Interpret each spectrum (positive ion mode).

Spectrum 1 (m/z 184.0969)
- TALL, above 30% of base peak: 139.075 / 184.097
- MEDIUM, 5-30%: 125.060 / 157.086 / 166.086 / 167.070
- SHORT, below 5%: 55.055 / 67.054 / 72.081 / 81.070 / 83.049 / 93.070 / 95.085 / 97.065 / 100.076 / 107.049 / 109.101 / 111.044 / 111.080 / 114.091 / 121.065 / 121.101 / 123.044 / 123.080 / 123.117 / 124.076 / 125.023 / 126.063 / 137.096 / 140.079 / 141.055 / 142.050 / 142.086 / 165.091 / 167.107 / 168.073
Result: Ion C9H14NO3+, likely [M+H]+ of C9H13NO3; structure open. Estimated probability 0.91. It comes off at 5.3 min.
Chance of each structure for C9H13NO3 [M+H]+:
3-Aipta, CC(=O)C1=C(O)C(C(C)C)NC1=O: 15%
other: 85%

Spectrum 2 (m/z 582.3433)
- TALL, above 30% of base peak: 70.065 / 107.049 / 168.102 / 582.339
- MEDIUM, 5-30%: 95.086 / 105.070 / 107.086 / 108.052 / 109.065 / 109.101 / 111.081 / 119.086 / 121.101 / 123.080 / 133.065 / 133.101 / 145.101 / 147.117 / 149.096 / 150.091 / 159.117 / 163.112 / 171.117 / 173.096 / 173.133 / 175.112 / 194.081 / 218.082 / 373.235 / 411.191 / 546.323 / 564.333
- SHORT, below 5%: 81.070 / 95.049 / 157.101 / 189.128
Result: Best ion formula, uncertain: C34H48NO7+. Estimated probability 0.77. It comes off at 5.3 min.

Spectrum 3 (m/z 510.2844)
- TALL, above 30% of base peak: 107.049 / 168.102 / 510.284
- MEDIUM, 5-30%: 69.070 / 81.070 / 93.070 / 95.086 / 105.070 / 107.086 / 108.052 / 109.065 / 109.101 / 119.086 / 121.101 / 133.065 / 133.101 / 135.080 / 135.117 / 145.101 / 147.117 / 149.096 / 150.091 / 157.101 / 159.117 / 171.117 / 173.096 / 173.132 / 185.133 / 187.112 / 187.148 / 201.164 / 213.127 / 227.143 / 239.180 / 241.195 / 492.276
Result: Best ion formula, uncertain: C30H40NO6+. Estimated probability 0.81. It comes off at 5.3 min.

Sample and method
Organism or sample type: Alternaria
Mass spectrometer: Q Exactive
This injection: time: 3 weeks; material: fungal culture extract; method: C18 reverse phase, positive ESI, Q Exactive; extract: ethyl acetate
Data set: Chemical and Genetic Fungal Diversity
Tags: LCMS, ALTERNARIA
Accession: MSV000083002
